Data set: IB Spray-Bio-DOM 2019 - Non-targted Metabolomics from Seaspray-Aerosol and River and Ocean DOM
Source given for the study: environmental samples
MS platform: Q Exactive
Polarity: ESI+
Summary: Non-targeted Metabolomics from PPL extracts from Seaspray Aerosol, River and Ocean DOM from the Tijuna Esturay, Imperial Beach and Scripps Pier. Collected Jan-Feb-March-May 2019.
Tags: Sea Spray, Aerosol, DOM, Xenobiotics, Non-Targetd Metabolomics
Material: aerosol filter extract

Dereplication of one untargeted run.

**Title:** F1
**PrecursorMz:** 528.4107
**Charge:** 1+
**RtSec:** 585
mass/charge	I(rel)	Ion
87.081	100	C5H11O+
101.060	7	C5H9O2+
101.096	14	C6H13O+
103.075	29	C5H11O2+
115.075	8	C6H11O2+
117.091	33	C6H13O2+
145.122	56	C8H17O2+
159.138	6	C9H19O2+
161.117	14	C8H17O3+
175.133	9	C9H19O3+
203.164	7	C11H23O3+
219.159	7	C11H23O4+
233.175	3
315.186	4
$$$$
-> Ion C26H58NO9+, likely [M+NH4]+ of C26H54O9; structure open. Likely class: Organooxygen compounds. (p = 0.95).
Structure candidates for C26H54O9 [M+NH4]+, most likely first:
- CCOCC(C)OCC(C)OCC(C)OCC(C)OCC(C)OCC(C)OCC(C)OCC(C)O, p=34%
- CCOC(C)COC(C)COC(C)COC(C)COC(C)COC(C)COC(C)COC(C)CO, p=11%
- CCC(C)C(O)OCCCOCCCOCCCOCCCOCCCOCCCOCCCO, p=4%
- not listed, p=51%

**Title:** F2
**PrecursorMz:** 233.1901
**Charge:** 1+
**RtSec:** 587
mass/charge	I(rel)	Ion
95.086	29	C7H11+
113.096	48	C7H13O+
119.086	31	C9H11+
121.101	13
133.101	13	C10H13+
159.117	14	C12H15+ loss of C4H10O
173.132	14	C13H17+ loss of C3H8O
175.148	13	C13H19+ loss of C3H6O
177.127	18	C12H17O+ loss of C4H8
187.148	13	C14H19+ loss of C2H6O
191.143	100	C13H19O+ loss of C3H6
215.144	13
215.179	22	C16H23+ loss of H2O
233.190	66	C16H25O+ precursor
$$$$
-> The ion is C16H25O+. (p = 1.00)

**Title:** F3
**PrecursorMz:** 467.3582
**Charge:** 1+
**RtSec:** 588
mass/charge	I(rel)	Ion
81.070	8	C6H9+
83.086	9	C6H11+
93.070	5	C7H9+
95.086	7	C7H11+
97.065	5	C6H9O+
99.081	7	C6H11O+
101.096	31	C6H13O+
105.070	6	C8H9+
107.086	5	C8H11+
109.101	7	C8H13+
115.075	10	C6H11O2+
117.091	100	C6H13O2+
159.138	11	C9H19O2+
175.133	17	C9H19O3+
$$$$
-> Ion C24H51O8+, likely [M+H]+ of C24H50O8; structure open. Likely class: Organooxygen compounds. (p = 0.95).
Structure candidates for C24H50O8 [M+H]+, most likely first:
- CCCOC(C)COC(C)COC(C)COC(C)COC(C)COC(C)COC(C)CO, p=10%
- CC(O)COC(C)COC(C)COC(C)COC(C)COC(C)COC(C)COC(C)C (in silico), p=3%
- not listed, p=87%

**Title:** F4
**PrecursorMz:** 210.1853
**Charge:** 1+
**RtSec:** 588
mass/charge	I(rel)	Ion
83.086	19	C6H11+
95.086	2
128.107	66	C7H14NO+ loss of C6H10
210.185	100	C13H24NO+ precursor
$$$$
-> The ion is C13H24NO+. (p = 1.00)

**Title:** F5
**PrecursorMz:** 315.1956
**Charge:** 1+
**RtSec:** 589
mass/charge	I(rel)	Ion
81.070	30	C6H9+
95.086	40	C7H11+
107.086	18	C8H11+
109.101	29	C8H13+
121.101	16
149.096	37	C10H13O+
171.080	26	C12H11O+
187.112	26	C13H15O+
213.128	18	C15H17O+
227.143	48	C16H19O+ loss of C4H8O2
269.190	100	C19H25O+ loss of CH2O2
279.232	16
297.185	28	C20H25O2+ loss of H2O
315.195	93	C20H27O3+ precursor
$$$$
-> The ion is C20H27O3+. (p = 1.00)

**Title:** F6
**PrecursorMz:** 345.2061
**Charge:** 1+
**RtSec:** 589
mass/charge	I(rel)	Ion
81.070	4
95.086	4	C7H11+
165.055	5	C9H9O3+
187.075	7	C12H11O2+
189.112	3
203.107	100	C13H15O2+
215.107	8	C14H15O2+
225.127	3
229.122	9	C15H17O2+
243.138	15	C16H19O2+
243.175	14	C17H23O+
267.175	4
285.185	16	C19H25O2+ loss of C2H4O2
345.206	86	C21H29O4+ precursor
$$$$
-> Ion C21H29O4+, likely [M+H]+ of C21H28O4; structure open. Likely class: Prenol lipids. (p = 0.96)

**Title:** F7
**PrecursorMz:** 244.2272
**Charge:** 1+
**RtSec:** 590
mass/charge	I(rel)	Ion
81.070	47	C6H9+
83.086	25	C6H11+
85.065	22	C5H9O+
85.101	25	C6H13+
90.091	24
95.086	68	C7H11+
99.081	28	C6H11O+
109.101	50	C8H13+
123.117	28	C9H15+
169.122	24
190.167	23
226.217	24	C14H28NO+ loss of H2O
227.201	100	C14H27O2+ loss of NH3
244.228	66	C14H30NO2+ precursor
$$$$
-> The ion is C14H30NO2+. (p = 0.99)

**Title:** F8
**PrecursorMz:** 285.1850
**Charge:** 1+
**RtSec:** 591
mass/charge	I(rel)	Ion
81.070	40	C6H9+
85.065	18	C5H9O+
95.086	47	C7H11+
109.101	40	C8H13+
121.101	20
133.101	20	C10H13+
187.075	22	C12H11O2+ loss of C7H14
197.133	93	C15H17+ loss of C4H8O2
217.195	22
225.128	26	C16H17O+ loss of C3H8O
229.123	35	C15H17O2+ loss of C4H8
239.180	75	C18H23+ loss of CH2O2
243.138	35	C16H19O2+ loss of C3H6
285.186	100	C19H25O2+ precursor
$$$$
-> The ion is C19H25O2+. (p = 1.00)

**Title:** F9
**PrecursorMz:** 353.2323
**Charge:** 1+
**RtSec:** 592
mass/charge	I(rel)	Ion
81.070	23	C6H9+
95.086	32	C7H11+
107.086	23	C8H11+
109.101	29	C8H13+
119.086	20	C9H11+
121.101	21
159.117	25	C12H15+
175.148	21	C13H19+
231.174	29	C16H23O+
235.169	26	C15H23O2+
259.169	57	C17H23O2+ loss of C3H10O3
277.180	98	C17H25O3+ loss of C3H8O2
295.191	100	C17H27O4+ loss of C3H6O
335.223	40
$$$$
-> The ion is C20H33O5+. (p = 1.00)

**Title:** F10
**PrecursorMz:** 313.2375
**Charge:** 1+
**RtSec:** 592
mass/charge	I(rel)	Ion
81.069	79	C6H9+
93.069	40
95.084	81
107.086	42	C8H11+
109.101	59	C8H13+
119.086	34	C9H11+
121.101	42
123.117	30	C9H15+
133.101	34	C10H13+
135.117	37	C10H15+
141.127	42	C9H17O+
197.133	31	C15H17+
277.216	94	C18H29O2+ loss of 2 H2O
295.227	100	C18H31O3+ loss of H2O
$$$$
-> The ion is C18H33O4+. (p = 1.00)

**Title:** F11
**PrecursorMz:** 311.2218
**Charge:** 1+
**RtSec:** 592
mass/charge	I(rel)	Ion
81.070	86	C6H9+
83.086	39	C6H11+
91.054	55	C7H7+
93.070	46	C7H9+
95.086	100	C7H11+
107.086	45	C8H11+
109.101	74	C8H13+
119.086	48	C9H11+
121.101	49
133.101	41	C10H13+
135.117	36	C10H15+
247.206	36	C17H27O+ loss of CH2O2 + H2O
275.201	98	C18H27O2+ loss of 2 H2O
293.212	94	C18H29O3+ loss of H2O
$$$$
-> The ion is C18H31O4+. (p = 1.00)

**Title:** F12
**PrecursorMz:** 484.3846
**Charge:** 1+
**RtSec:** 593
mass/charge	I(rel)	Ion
81.070	12	C6H9+
83.086	8	C6H11+
93.070	8	C7H9+
95.086	9	C7H11+
99.080	8	C6H11O+
101.096	58	C6H13O+
107.086	11	C8H11+
109.101	9	C8H13+
115.076	17	C6H11O2+
117.091	100	C6H13O2+
121.101	8
159.138	55	C9H19O2+
175.133	33	C9H19O3+
233.174	11	C12H25O4+
$$$$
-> Ion C24H54NO8+, likely [M+NH4]+ of C24H50O8; structure open. Likely class: Organooxygen compounds. (p = 0.92).
Structure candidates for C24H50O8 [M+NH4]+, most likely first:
- CCCOC(C)COC(C)COC(C)COC(C)COC(C)COC(C)COC(C)CO, p=20%
- CC(O)COC(C)COC(C)COC(C)COC(C)COC(C)COC(C)COC(C)C (in silico), p=14%
- not listed, p=66%

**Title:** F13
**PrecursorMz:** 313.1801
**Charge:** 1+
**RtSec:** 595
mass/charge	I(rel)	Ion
81.070	48	C6H9+
93.070	23	C7H9+
95.086	47	C7H11+
107.086	20	C8H11+
109.101	33	C8H13+
121.101	23
133.101	18	C10H13+
197.133	100	C15H17+
225.128	45	C16H17O+ loss of C4H8O2
239.180	60	C18H23+ loss of C2H2O3
267.174	83	C19H23O+ loss of CH2O2
277.216	46
295.227	36
313.180	32	C20H25O3+ precursor
$$$$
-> The ion is C20H25O3+. (p = 1.00)

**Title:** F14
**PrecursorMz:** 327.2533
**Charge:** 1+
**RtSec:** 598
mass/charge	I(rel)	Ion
81.070	100	C6H9+
83.086	47	C6H11+
85.065	37	C5H9O+
93.070	31	C7H9+
95.086	97	C7H11+
97.101	43	C7H13+
99.080	32	C6H11O+
107.086	37	C8H11+
109.101	83	C8H13+
121.101	42
123.117	43	C9H15+
135.117	37	C10H15+
271.227	37
327.253	51	C19H35O4+ precursor
$$$$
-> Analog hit: FA 18:1;O2 | [M+H-H2O]+ | delta +30.0106 | +CH2O. That gives C19H35O4+. Treat the relationship as a lead only.

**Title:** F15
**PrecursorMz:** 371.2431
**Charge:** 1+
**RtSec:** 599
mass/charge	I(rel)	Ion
81.070	45	C6H9+
83.086	39	C6H11+
93.070	27	C7H9+
95.086	39	C7H11+
97.101	83	C7H13+
107.086	43	C8H11+
109.101	56	C8H13+
121.101	26
125.096	100	C8H13O+
127.112	60	C8H15O+
135.081	19	C9H11O+
189.112	74	C9H17O4+
227.127	24	C12H19O4+
371.242	87	C20H35O6+ precursor
$$$$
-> Ion formula probably C20H35O6+. (p = 0.88)

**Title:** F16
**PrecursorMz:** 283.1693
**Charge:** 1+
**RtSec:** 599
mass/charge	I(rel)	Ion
81.070	36	C6H9+
93.070	19	C7H9+
95.086	48	C7H11+
107.086	22	C8H11+
109.101	41	C8H13+
121.101	25
135.117	19	C10H15+
195.117	52	C15H15+ loss of C4H8O2
199.112	17	C14H15O+ loss of C5H8O
227.180	20	C17H23+ loss of C2O2
237.164	24	C18H21+ loss of CH2O2
255.174	100	C18H23O+ loss of CO
265.216	37
283.170	40	C19H23O2+ precursor
$$$$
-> The ion is C19H23O2+. (p = 0.99)

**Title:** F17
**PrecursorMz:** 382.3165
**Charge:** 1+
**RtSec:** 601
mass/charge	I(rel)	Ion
85.101	19	C6H13+
89.060	100	C4H9O2+
107.070	3
127.148	3
131.107	4	C7H15O2+
133.086	55	C6H13O3+
151.097	4	C6H15O4+
171.174	3
177.112	11	C8H17O4+
195.123	3
215.201	7
239.149	21	C10H23O6+
259.227	3
365.290	27	C19H41O6+ loss of NH3
$$$$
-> Ion C19H44NO6+, likely [M+NH4]+ of C19H40O6; structure open. Likely class: Organooxygen compounds. (p = 1.00).
Structure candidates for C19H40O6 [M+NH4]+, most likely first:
- 3,6,9,12,15-Pentaoxatetracosan-1-ol, CCCCCCCCCOCCOCCOCCOCCOCCO, p=30%
- CC(C)CCCCCCOCCOCCOCCOCCOCCO, p=5%
- CCCCCC(C)CCOCCOCCOCCOCCOCCO, p=3%
- not listed, p=62%

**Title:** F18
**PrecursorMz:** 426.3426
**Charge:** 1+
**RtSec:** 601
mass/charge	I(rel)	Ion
81.070	4	C6H9+
85.101	20	C6H13+
89.060	100	C4H9O2+
95.086	4
107.086	4
109.101	4
117.091	4	C6H13O2+
133.086	53	C6H13O3+
171.174	3
177.112	18	C8H17O4+
215.201	8	C13H27O2+
259.227	3
283.175	15	C12H27O7+
409.316	19	C21H45O7+ loss of NH3
$$$$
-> Ion C21H48NO7+, likely [M+NH4]+ of C21H44O7; structure open. Likely class: Organooxygen compounds. (p = 0.99).
Structure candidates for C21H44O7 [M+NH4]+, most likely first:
- CCCCCCCCCOCCOCCOCCOCCOCCOCCO, p=49%
- not listed, p=51%

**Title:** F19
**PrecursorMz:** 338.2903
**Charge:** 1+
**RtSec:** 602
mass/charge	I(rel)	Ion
81.070	4
83.086	3
85.101	18	C6H13+
89.060	100
95.086	3
107.070	7	C4H11O3+
107.085	3
109.101	3
133.086	41
151.097	6	C6H15O4+
177.112	10
195.123	39	C8H19O5+
215.201	5
321.264	40	C17H37O5+ loss of NH3
$$$$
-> Ion C17H40NO5+, likely [M+NH4]+ of C17H36O5; structure open. Likely class: Organooxygen compounds. (p = 0.99).
Structure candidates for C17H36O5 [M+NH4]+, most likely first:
- 2-[2-[2-(2-nonoxyethoxy)ethoxy]ethoxy]ethanol, CCCCCCCCCOCCOCCOCCOCCO, p=34%
- 2-[2-[2-[2-(7-methyloctoxy)ethoxy]ethoxy]ethoxy]ethanol, CC(C)CCCCCCOCCOCCOCCOCCO, p=6%
- not listed, p=60%

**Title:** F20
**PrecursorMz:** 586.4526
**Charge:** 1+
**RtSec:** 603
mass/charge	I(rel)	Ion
87.081	100	C5H11O+
101.060	5	C5H9O2+
101.096	20	C6H13O+
103.075	24	C5H11O2+
115.075	8	C6H11O2+
117.091	36	C6H13O2+
145.122	57	C8H17O2+
159.138	8	C9H19O2+
161.117	10	C8H17O3+
175.133	10	C9H19O3+
203.164	8	C11H23O3+
219.159	6	C11H23O4+
233.175	4	C12H25O4+
528.294	6
$$$$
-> Ion C29H64NO10+, likely [M+NH4]+ of C29H60O10; structure open. Likely class: Organooxygen compounds. (p = 0.91)

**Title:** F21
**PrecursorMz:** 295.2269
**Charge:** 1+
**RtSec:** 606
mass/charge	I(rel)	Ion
81.070	27	C6H9+
93.070	17	C7H9+
95.086	35	C7H11+
107.086	28	C8H11+
109.101	63	C8H13+
121.101	27
123.117	19	C9H15+
135.117	18	C10H15+
149.133	100	C11H17+
241.195	16	C18H25+ loss of 3 H2O
249.221	27	C17H29O+ loss of CH2O2
259.206	21	C18H27O+ loss of 2 H2O
277.216	99	C18H29O2+ loss of H2O
295.227	51	C18H31O3+ precursor
$$$$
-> The ion is C18H31O3+. (p = 1.00)

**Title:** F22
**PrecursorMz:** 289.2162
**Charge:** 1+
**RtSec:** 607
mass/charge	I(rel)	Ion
95.086	16	C7H11+
107.086	28	C8H11+
109.101	18	C8H13+
121.101	15
135.117	24	C10H15+
147.117	16	C11H15+
159.117	27	C12H15+
173.133	13	C13H17+
187.148	18	C14H19+
243.174	51	C17H23O+ loss of C2H6O
243.211	100	C18H27+ loss of CH2O2
271.169	77
271.205	16	C19H27O+ loss of H2O
289.216	75	C19H29O2+ precursor
$$$$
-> The ion is C19H29O2+. (p = 1.00)

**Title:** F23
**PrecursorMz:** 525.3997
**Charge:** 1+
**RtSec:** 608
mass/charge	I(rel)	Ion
81.070	11	C6H9+
83.086	11	C6H11+
93.070	7	C7H9+
95.086	14	C7H11+
97.065	7	C6H9O+
99.080	8	C6H11O+
101.096	31	C6H13O+
107.086	10	C8H11+
109.101	16	C8H13+
115.075	14	C6H11O2+
117.091	100	C6H13O2+
119.085	7	C9H11+
159.138	10	C9H19O2+
175.133	18	C9H19O3+
$$$$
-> Ion C27H57O9+, likely [M+H]+ of C27H56O9; structure open. Likely class: Organooxygen compounds. (p = 0.95).
Structure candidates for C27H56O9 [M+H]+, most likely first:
- CCCOC(C)COC(C)COC(C)COC(C)COC(C)COC(C)COC(C)COC(C)CO, p=10%
- CC(O)COC(C)COC(C)COC(C)COC(C)COC(C)COC(C)COC(C)COC(C)C (in silico), p=5%
- not listed, p=85%

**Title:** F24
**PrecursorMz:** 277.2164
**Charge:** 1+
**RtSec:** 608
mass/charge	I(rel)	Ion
81.070	35	C6H9+
93.070	25	C7H9+
95.086	45	C7H11+
105.070	20	C8H9+
107.086	31	C8H11+
109.101	31	C8H13+
119.086	24	C9H11+
121.101	29
133.101	23	C10H13+
135.117	22	C10H15+
149.133	21	C11H17+
161.133	24	C12H17+
259.205	34	C18H27O+ loss of H2O
277.216	100	C18H29O2+ precursor
$$$$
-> The ion is C18H29O2+. (p = 1.00)

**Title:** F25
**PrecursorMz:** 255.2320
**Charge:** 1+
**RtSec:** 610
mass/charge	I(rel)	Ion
81.070	90	C6H9+
83.086	100	C6H11+
93.070	56	C7H9+
95.086	88	C7H11+
97.065	45	C6H9O+
97.101	83	C7H13+
107.086	64	C8H11+
109.101	62	C8H13+
121.101	82
135.117	89	C10H15+
149.133	71
163.148	49
219.211	90	C16H27+ loss of 2 H2O
237.222	46	C16H29O+ loss of H2O
$$$$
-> The ion is C16H31O2+. Likely class: Fatty Acyls. (p = 1.00)

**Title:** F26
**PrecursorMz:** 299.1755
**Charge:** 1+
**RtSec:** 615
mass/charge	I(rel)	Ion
81.070	10	C6H9+
95.086	14	C7H11+
109.101	14	C8H13+
119.086	8	C9H11+
121.101	9
145.101	81	C11H13+
147.117	9	C11H15+
187.087	15	C11H11N2O+
211.149	8	C16H19+ loss of C2H4N2O2
215.082	26	C12H11N2O2+ loss of C6H12
241.097	18	C14H13N2O2+ loss of C4H10
253.195	15
256.121	15	C15H16N2O2+•
299.175	100	C18H23N2O2+ precursor
$$$$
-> The ion is C18H23N2O2+. (p = 0.98)

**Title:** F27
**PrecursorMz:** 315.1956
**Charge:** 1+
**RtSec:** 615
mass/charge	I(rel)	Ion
81.070	22	C6H9+
95.086	24	C7H11+
173.096	24	C12H13O+
187.112	88	C13H15O+
189.091	28	C12H13O2+
195.117	28	C15H15+
199.112	22	C14H15O+
205.086	28	C12H13O3+
205.122	27	C13H17O2+
255.174	41	C18H23O+ loss of C2H4O2
269.190	37	C19H25O+ loss of CH2O2
283.169	27	C19H23O2+ loss of CH4O
297.185	22	C20H25O2+ loss of H2O
315.196	100	C20H27O3+ precursor
$$$$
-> The ion is C20H27O3+. (p = 0.99)

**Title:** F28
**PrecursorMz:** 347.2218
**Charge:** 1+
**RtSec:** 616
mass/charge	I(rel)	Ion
107.085	43	C8H11+
125.096	14	C8H13O+
149.096	11	C10H13O+
193.122	71	C12H17O2+
207.102	17	C12H15O3+
217.122	25	C14H17O2+
221.117	55	C13H17O3+
231.138	42	C15H19O2+
259.169	46	C17H23O2+ loss of C4H8O2
265.108	52
271.169	100	C18H23O2+ loss of C3H8O2
287.201	44	C19H27O2+ loss of C2H4O2
311.200	37	C21H27O2+ loss of 2 H2O
329.211	51	C21H29O3+ loss of H2O
$$$$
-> The ion is C21H31O4+. (p = 1.00)

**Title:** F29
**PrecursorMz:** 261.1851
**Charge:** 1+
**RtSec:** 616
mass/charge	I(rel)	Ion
117.070	11	C9H9+
145.065	7	C10H9O+
145.101	15	C11H13+
159.117	50	C12H15+
169.101	10
173.096	8	C12H13O+ loss of C5H12O
187.112	39	C13H15O+ loss of C4H10O
191.107	25	C12H15O2+ loss of C5H10
201.127	32	C14H17O+ loss of C3H8O
205.122	37	C13H17O2+ loss of C4H8
215.180	100	C16H23+ loss of CH2O2
225.164	7	C17H21+ loss of 2 H2O
243.174	93	C17H23O+ loss of H2O
261.185	24	C17H25O2+ precursor
$$$$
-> The ion is C17H25O2+. (p = 0.99)

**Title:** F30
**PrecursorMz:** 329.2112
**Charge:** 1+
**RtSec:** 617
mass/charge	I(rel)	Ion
81.070	27	C6H9+
95.086	29	C7H11+
107.086	52	C8H11+
109.101	28	C8H13+
135.080	28	C9H11O+
163.075	42	C10H11O2+
193.122	24	C12H17O2+
209.096	78
231.138	22	C15H19O2+ loss of C6H10O
251.143	100	C18H19O+ loss of C3H10O2
271.169	35	C18H23O2+ loss of C3H6O
287.201	27	C19H27O2+ loss of C2H2O
311.201	27	C21H27O2+ loss of H2O
329.211	84	C21H29O3+ precursor
$$$$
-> The ion is C21H29O3+. (p = 0.98)
